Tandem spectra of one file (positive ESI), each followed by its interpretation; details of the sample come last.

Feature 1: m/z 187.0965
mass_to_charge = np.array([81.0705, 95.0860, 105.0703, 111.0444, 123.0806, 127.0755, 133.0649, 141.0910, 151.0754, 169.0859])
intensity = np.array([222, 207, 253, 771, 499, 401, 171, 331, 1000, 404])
assignment = ["C6H9+ loss of C3H6O4", "C7H11+ loss of C2H4O4", "C8H9+ loss of CH6O4", "C6H7O2+ loss of C3H8O2", "", "C7H11O2+ loss of C2H4O2", "C9H9O+ loss of 3 H2O", "C8H13O2+ loss of CH2O2", "C9H11O2+ loss of 2 H2O", "C9H13O3+ loss of H2O"]
Which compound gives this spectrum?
Composition C9H15O4+; not identified further. (p = 1.00). Retention time: 2.8 min.

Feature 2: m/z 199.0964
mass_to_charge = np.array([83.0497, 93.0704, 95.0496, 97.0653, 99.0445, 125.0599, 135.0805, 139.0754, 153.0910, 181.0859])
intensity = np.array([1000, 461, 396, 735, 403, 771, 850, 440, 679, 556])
assignment = ["C5H7O+ loss of C5H8O3", "C7H9+ loss of C3H6O4", "C6H7O+ loss of C4H8O3", "C6H9O+ loss of C4H6O3", "C5H7O2+ loss of C5H8O2", "C7H9O2+ loss of C3H6O2", "", "C8H11O2+ loss of C2H4O2", "C9H13O2+ loss of CH2O2", "C10H13O3+ loss of H2O"]
What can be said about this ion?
Composition C10H15O4+; not identified further. (p = 1.00). Retention time: 2.9 min.

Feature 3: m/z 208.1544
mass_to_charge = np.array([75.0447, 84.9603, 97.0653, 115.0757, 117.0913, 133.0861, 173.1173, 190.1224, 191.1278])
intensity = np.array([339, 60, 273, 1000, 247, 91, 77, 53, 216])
assignment = ["C3H7O2+ loss of C6H15NO2", "", "C6H9O+ loss of C3H13NO3", "C6H11O2+ loss of C3H11NO2", "C6H13O2+ loss of C3H9NO2", "", "C9H17O3+ loss of H2O + NH3", "", "C9H19O4+ loss of NH3"]
What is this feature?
C9H22NO4+; most likely C9H18O4 as [M+NH4]+. No structure assigned. (p = 0.98). Retention time: 3.1 min.

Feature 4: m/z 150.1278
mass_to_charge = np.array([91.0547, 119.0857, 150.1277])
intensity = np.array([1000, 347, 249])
assignment = ["C7H7+ loss of C3H9N", "C9H11+ loss of CH5N", "precursor"]
Which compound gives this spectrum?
Composition C10H16N+; not identified further. Class: Benzene and substituted derivatives. (p = 1.00). Retention time: 3.1 min.

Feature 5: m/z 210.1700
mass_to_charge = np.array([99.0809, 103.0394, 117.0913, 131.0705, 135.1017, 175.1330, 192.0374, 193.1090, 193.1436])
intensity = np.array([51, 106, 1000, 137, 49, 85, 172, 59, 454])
assignment = ["C6H11O+ loss of C3H13NO3", "C4H7O3+ loss of C5H17NO", "C6H13O2+ loss of C3H11NO2", "", "C6H15O3+ loss of C3H9NO", "C9H19O3+ loss of H2O + NH3", "", "", "C9H21O4+ loss of NH3"]
Identity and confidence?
C9H24NO4+; most likely C9H20O4 as [M+NH4]+. No structure assigned. (p = 0.95). Retention time: 3.1 min.
Possible structures for C9H20O4 [M+NH4]+ (probability): 12% 1-[2-(2-hydroxypropoxy)propoxy]propan-2-ol, CC(O)COCC(C)OCC(C)O; 8% 3-[3-(3-hydroxypropoxy)propoxy]propan-1-ol, OCCCOCCCOCCCO; 80% other

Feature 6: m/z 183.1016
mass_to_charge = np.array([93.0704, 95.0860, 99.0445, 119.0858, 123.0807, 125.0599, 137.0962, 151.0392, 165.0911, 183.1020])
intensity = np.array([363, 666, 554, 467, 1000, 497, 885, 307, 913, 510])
assignment = ["C7H9+ loss of C3H6O3", "C7H11+ loss of C3H4O3", "C5H7O2+ loss of C5H8O", "C9H11+ loss of CH2O2 + H2O", "", "C7H9O2+ loss of C3H6O", "", "", "C10H13O2+ loss of H2O", "precursor"]
Identity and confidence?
Composition C10H15O3+; not identified further. (p = 1.00). Retention time: 3.2 min.

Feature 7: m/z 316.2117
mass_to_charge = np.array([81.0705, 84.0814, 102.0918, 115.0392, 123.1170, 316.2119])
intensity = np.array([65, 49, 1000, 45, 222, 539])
assignment = ["C6H9+", "C5H10N+", "C5H12NO+", "C5H7O3+", "C9H15+ loss of C7H15NO5", "precursor"]
Identity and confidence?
C16H30NO5+; most likely C16H29NO5 as [M+H]+. No structure assigned. Class: Fatty Acyls. (p = 0.91). Retention time: 3.2 min.
Possible structures for C16H29NO5 [M+H]+ (probability): 11% COC(=O)CCC(=O)OCCN1C(C)(C)CC(O)CC1(C)C; 3% CC1(C)CC(OC(=O)CCCC(=O)O)CC(C)(C)N1CCO (in silico); 3% COC(=O)CCC(=O)OC1CC(C)(C)N(CCO)C(C)(C)C1 (in silico); 83% other

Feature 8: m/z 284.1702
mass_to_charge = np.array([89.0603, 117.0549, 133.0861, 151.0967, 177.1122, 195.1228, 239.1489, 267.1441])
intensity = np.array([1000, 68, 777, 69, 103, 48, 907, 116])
assignment = ["C4H9O2+ loss of C7H17NO5", "C5H9O3+ loss of C6H17NO4", "", "C6H15O4+ loss of C5H11NO3", "C8H17O4+ loss of C3H9NO3", "C8H19O5+ loss of C3H7NO2", "C10H23O6+ loss of CH3NO", "C11H23O7+ loss of NH3"]
Best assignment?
C11H26NO7+; most likely C11H22O7 as [M+NH4]+. No structure assigned. (p = 0.99). Retention time: 3.2 min.
Possible structures for C11H22O7 [M+NH4]+ (probability): 21% O=COCCOCCOCCOCCOCCO (in silico); 79% other

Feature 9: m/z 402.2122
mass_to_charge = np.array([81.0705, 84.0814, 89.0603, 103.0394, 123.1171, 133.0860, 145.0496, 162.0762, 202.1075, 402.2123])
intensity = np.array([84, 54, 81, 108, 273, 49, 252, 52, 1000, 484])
assignment = ["C6H9+", "C5H10N+", "C4H9O2+", "C4H7O3+", "C9H15+", "", "C6H9O4+", "C6H12NO4+", "C9H16NO4+", "precursor"]
What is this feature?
C19H32NO8+; most likely C19H31NO8 as [M+H]+. No structure assigned. Class: Carboxylic acids and derivatives. (p = 0.96). Retention time: 3.2 min.
Possible structures for C19H31NO8 [M+H]+ (probability): 22% CC1(C)CC(OC(=O)CCC(=O)O)CC(C)(C)N1CCOC(=O)CCC(=O)O (in silico); 78% other

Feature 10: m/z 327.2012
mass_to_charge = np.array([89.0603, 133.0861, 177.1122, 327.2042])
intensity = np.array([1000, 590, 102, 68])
assignment = ["C4H9O2+", "", "C8H17O4+ loss of C6H14O4", "precursor"]
Best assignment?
Composition C14H31O8+; not identified further. (p = 1.00). Retention time: 3.3 min.

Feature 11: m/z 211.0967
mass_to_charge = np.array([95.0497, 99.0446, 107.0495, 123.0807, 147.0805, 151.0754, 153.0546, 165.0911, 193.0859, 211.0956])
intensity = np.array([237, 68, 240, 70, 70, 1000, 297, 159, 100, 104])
assignment = ["C6H7O+ loss of C5H8O3", "C5H7O2+ loss of C6H8O2", "C7H7O+ loss of C4H8O3", "", "C10H11O+ loss of CH2O2 + H2O", "C9H11O2+ loss of C2H4O2", "C8H9O3+ loss of C3H6O", "C10H13O2+ loss of CH2O2", "C11H13O3+ loss of H2O", "precursor"]
What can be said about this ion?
Composition C11H15O4+; not identified further. (p = 1.00). Retention time: 3.3 min.
Possible structures for C11H14O4 [M+H]+ (probability): 13% 3-[5-(3-oxobutyl)furan-2-yl]propanoic acid, CC(=O)CCc1ccc(CCC(=O)O)o1; 87% other

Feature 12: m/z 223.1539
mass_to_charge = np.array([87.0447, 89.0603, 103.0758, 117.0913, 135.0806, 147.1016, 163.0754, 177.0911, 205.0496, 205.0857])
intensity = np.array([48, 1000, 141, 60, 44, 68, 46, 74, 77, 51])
assignment = ["C4H7O2+ loss of C6H16O3", "C4H9O2+ loss of C6H14O3", "C5H11O2+ loss of C5H12O3", "C6H13O2+ loss of C4H10O3", "", "C7H15O3+ loss of C3H8O2", "", "", "", ""]
Best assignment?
C10H23O5+; most likely C10H22O5 as [M+H]+. No structure assigned. Class: Organooxygen compounds. (p = 0.95). Retention time: 3.3 min.
Possible structures for C10H22O5 [M+H]+ (probability): 16% CC(O)COC(C)COCCOCCO (in silico); 8% 2-[2-[2-(2-hydroxyethoxy)ethoxy]propoxy]propan-1-ol, CC(CO)OCC(C)OCCOCCO; 3% CC(CO)OC(C)COCCOCCO (in silico); 73% other

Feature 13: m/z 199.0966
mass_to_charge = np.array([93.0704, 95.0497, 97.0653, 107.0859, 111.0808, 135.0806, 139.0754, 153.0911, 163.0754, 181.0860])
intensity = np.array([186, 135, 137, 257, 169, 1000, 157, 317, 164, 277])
assignment = ["C7H9+ loss of C3H6O4", "C6H7O+ loss of C4H8O3", "C6H9O+ loss of C4H6O3", "C8H11+ loss of C2H4O4", "C7H11O+ loss of C3H4O3", "", "C8H11O2+ loss of C2H4O2", "C9H13O2+ loss of CH2O2", "C10H11O2+ loss of 2 H2O", "C10H13O3+ loss of H2O"]
Identity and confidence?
C10H15O4+; most likely C10H14O4 as [M+H]+. No structure assigned. (p = 0.75). Retention time: 3.3 min.

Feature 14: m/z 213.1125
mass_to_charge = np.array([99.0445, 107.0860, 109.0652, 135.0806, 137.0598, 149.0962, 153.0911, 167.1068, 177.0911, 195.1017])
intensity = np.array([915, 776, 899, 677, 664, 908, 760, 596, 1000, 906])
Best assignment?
No confident match or formula. Retention time: 3.3 min.

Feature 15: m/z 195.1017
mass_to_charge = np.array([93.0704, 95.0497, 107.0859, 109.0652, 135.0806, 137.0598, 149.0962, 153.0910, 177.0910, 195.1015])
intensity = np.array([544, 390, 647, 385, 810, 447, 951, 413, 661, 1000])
assignment = ["C7H9+ loss of C4H6O3", "C6H7O+ loss of C5H8O2", "C8H11+ loss of C3H4O3", "C7H9O+ loss of C4H6O2", "", "C8H9O2+ loss of C3H6O", "C10H13O+ loss of CH2O2", "C9H13O2+ loss of C2H2O", "C11H13O2+ loss of H2O", "precursor"]
Which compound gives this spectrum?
Composition C11H15O3+; not identified further. (p = 1.00). Retention time: 3.4 min.

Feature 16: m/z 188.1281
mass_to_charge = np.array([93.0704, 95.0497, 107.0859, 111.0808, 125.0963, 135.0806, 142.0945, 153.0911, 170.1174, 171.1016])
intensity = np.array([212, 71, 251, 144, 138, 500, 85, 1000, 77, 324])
assignment = ["C7H9+ loss of C2H9NO3", "C6H7O+ loss of C3H11NO2", "C8H11+ loss of CH7NO3", "C7H11O+ loss of C2H7NO2", "C8H13O+ loss of CH5NO2", "", "", "C9H13O2+ loss of H2O + NH3", "C9H16NO2+ loss of H2O", "C9H15O3+ loss of NH3"]
Identity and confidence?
Composition C9H18NO3+; not identified further. Class: Lactones. (p = 1.00). Retention time: 3.4 min.

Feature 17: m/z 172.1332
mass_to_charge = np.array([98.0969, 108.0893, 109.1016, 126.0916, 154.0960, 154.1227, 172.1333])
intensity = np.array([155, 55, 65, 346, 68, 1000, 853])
assignment = ["C6H12N+ loss of C3H6O2", "", "C8H13+ loss of CH5NO2", "C7H12NO+ loss of C2H6O", "", "C9H16NO+ loss of H2O", "precursor"]
Identity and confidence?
Composition C9H18NO2+; not identified further. (p = 1.00). Retention time: 3.5 min.
Possible structures for C9H14O2 [M+NH4]+ (probability): 25% 2,4-Hexadienyl propionate, CC=CC=CCOC(=O)CC; 75% other

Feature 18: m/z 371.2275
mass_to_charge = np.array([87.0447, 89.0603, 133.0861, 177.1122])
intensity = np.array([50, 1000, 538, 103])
assignment = ["C4H7O2+", "C4H9O2+", "", "C8H17O4+ loss of C8H18O5"]
Annotation?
Composition C16H35O9+; not identified further. Class: Organooxygen compounds. (p = 0.99). Retention time: 3.5 min.

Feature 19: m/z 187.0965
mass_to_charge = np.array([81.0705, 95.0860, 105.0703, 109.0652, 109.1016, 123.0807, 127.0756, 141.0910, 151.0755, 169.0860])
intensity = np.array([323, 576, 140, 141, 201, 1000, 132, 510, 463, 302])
assignment = ["C6H9+ loss of C3H6O4", "C7H11+ loss of C2H4O4", "", "C7H9O+ loss of C2H6O3", "C8H13+ loss of CH2O4", "", "C7H11O2+ loss of C2H4O2", "C8H13O2+ loss of CH2O2", "C9H11O2+ loss of 2 H2O", "C9H13O3+ loss of H2O"]
Which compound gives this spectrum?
Level 3: related to the [M+H]+ ion of Hydroxyphenyllactic acid, O=C(O)C(O)Cc1ccc(O)cc1, with +H4 (+4.0313 Da). Likely C9H14O4, observed as [M+H]+. The formula is firmer than the structure. Retention time: 3.6 min.

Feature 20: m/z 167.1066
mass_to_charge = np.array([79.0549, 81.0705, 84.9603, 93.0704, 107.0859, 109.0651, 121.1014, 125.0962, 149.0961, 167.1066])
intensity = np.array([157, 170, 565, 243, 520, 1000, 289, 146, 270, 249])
assignment = ["C6H7+ loss of C4H8O2", "C6H9+ loss of C4H6O2", "", "C7H9+ loss of C3H6O2", "C8H11+ loss of C2H4O2", "C7H9O+ loss of C3H6O", "", "C8H13O+ loss of C2H2O", "C10H13O+ loss of H2O", "precursor"]
Identity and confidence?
Composition C10H15O2+; not identified further. (p = 1.00). Retention time: 3.8 min.

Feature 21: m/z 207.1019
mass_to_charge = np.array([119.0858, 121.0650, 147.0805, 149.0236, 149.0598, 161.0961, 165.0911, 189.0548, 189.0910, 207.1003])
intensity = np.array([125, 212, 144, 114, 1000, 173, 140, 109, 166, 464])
assignment = ["C9H11+ loss of C3H4O3", "C8H9O+ loss of C4H6O2", "C10H11O+ loss of C2H4O2", "C8H5O3+ loss of C4H10", "C9H9O2+ loss of C3H6O", "C11H13O+ loss of CH2O2", "C10H13O2+ loss of C2H2O", "", "C12H13O2+ loss of H2O", "precursor"]
What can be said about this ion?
Composition C12H15O3+; not identified further. (p = 0.99). Retention time: 3.8 min.

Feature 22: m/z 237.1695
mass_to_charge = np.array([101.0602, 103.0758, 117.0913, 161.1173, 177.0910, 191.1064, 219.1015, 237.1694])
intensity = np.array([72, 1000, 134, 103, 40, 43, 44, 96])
assignment = ["C5H9O2+ loss of C6H16O3", "C5H11O2+ loss of C6H14O3", "C6H13O2+ loss of C5H12O3", "C8H17O3+ loss of C3H8O2", "", "", "", "precursor"]
Identity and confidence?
C11H25O5+; most likely C11H24O5 as [M+H]+. No structure assigned. (p = 0.98). Retention time: 3.8 min.

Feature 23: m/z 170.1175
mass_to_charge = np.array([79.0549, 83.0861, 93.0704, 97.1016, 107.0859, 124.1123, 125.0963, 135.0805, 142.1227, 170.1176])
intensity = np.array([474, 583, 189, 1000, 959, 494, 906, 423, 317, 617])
assignment = ["C6H7+ loss of C3H9NO2", "C6H11+ loss of C3H5NO2", "C7H9+ loss of C2H7NO2", "C7H13+ loss of C2H3NO2", "C8H11+ loss of CH5NO2", "C8H14N+ loss of CH2O2", "C8H13O+ loss of CH3NO", "", "C8H16NO+ loss of CO", "precursor"]
Which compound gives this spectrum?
Composition C9H16NO2+; not identified further. (p = 1.00). Retention time: 3.9 min.

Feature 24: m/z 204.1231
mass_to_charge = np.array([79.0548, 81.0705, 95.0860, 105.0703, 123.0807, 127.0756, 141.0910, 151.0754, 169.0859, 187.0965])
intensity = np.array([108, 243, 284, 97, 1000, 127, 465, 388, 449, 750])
assignment = ["C6H7+ loss of C3H11NO4", "C6H9+ loss of C3H9NO4", "C7H11+ loss of C2H7NO4", "C8H9+ loss of CH9NO4", "", "C7H11O2+ loss of C2H7NO2", "C8H13O2+ loss of CH5NO2", "C9H11O2+ loss of 2 H2O + NH3", "C9H13O3+ loss of H2O + NH3", "C9H15O4+ loss of NH3"]
Identity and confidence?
C9H18NO4+; most likely C9H14O4 as [M+NH4]+. No structure assigned. (p = 0.96). Retention time: 3.9 min.

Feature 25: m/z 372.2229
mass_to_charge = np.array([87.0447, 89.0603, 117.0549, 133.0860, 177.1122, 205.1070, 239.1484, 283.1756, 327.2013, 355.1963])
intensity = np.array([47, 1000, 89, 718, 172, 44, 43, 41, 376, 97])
assignment = ["C4H7O2+", "C4H9O2+", "C5H9O3+", "", "C8H17O4+ loss of C7H17NO5", "", "", "C12H27O7+ loss of C3H7NO2", "C14H31O8+ loss of CH3NO", "C15H31O9+ loss of NH3"]
Annotation?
C15H34NO9+; most likely C15H30O9 as [M+NH4]+. No structure assigned. Class: Carboxylic acids and derivatives. (p = 0.96). Retention time: 3.9 min.
Possible structures for C15H30O9 [M+NH4]+ (probability): 43% O=C(O)CCOCCOCCOCCOCCOCCOCCO; 9% COC(=O)COCCOCCOCCOCCOCCOCCO; 48% other

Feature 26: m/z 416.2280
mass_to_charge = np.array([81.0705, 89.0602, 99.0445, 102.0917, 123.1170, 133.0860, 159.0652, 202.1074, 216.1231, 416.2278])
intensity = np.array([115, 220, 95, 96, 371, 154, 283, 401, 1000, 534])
assignment = ["C6H9+", "C4H9O2+", "C5H7O2+", "C5H12NO+", "C9H15+", "", "C7H11O4+", "C9H16NO4+", "C10H18NO4+", "precursor"]
Annotation?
C20H34NO8+; most likely C20H33NO8 as [M+H]+. No structure assigned. (p = 0.96). Retention time: 4.0 min.

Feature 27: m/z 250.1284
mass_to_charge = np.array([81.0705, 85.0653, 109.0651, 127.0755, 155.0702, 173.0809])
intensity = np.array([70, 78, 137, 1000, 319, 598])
assignment = ["C6H9+ loss of C4H11NO6", "C5H9O+ loss of C5H11NO5", "C7H9O+ loss of C3H11NO5", "C7H11O2+ loss of C3H9NO4", "C8H11O3+ loss of C2H9NO3", "C8H13O4+ loss of C2H7NO2"]
Best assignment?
C10H20NO6+; most likely C10H16O6 as [M+NH4]+. No structure assigned. Class: Carboxylic acids and derivatives. (p = 0.98). Retention time: 4.0 min.
Possible structures for C10H16O6 [M+NH4]+ (probability): 10% 4-acetyloxyoctanedioic acid, CC(=O)OC(CCCC(=O)O)CCC(=O)O; 90% other

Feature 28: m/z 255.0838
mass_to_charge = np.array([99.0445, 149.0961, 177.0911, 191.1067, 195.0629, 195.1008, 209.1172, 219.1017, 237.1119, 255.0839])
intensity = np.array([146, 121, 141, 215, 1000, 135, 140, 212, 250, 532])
assignment = ["C5H7O2+ loss of C5H9NaO4", "", "", "", "C8H12NaO4+ loss of C2H4O2", "", "", "", "", "precursor"]
Annotation?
Composition C10H16NaO6+; not identified further. (p = 0.94). Retention time: 4.0 min.

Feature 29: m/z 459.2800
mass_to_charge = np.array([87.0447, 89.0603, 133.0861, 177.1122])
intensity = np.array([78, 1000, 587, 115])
assignment = ["C4H7O2+", "C4H9O2+ (piece *CCOCCO)", "", "C8H17O4+ (piece *CCOCCOCCOCCO)"]
What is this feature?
decaethylene glycol, OCCOCCOCCOCCOCCOCCOCCOCCOCCOCCO; C20H42O11, [M+H]+. No standard was run. Class: Organooxygen compounds. (p = 0.92). Retention time: 4.1 min.
Possible structures for C20H42O11 [M+H]+ (probability): 92% decaethylene glycol, OCCOCCOCCOCCOCCOCCOCCOCCOCCOCCO; 8% other

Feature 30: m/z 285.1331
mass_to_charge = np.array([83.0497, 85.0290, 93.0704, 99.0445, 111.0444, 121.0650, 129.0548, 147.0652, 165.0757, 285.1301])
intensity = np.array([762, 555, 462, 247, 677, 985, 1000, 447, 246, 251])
assignment = ["C5H7O+", "C4H5O2+", "C7H9+ loss of C7H12O6", "C5H7O2+ loss of C9H14O4", "C6H7O2+ loss of C8H14O4", "C8H9O+ loss of C6H12O5", "C6H9O3+ loss of C8H12O3", "C6H11O4+ loss of C8H10O2", "C6H13O5+ loss of C8H8O", ""]
What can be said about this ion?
C14H21O6+; most likely C14H20O6 as [M+H]+. No structure assigned. (p = 0.97). Retention time: 4.1 min.

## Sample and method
Source given for the study: Lingulodinium
Instrument: Q Exactive
Preparation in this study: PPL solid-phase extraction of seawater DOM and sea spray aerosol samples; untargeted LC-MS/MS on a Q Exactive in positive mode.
Sample: method: positive mode; material: sea spray aerosol (PPL extracted); setting: coastal pier, red tide bloom
Data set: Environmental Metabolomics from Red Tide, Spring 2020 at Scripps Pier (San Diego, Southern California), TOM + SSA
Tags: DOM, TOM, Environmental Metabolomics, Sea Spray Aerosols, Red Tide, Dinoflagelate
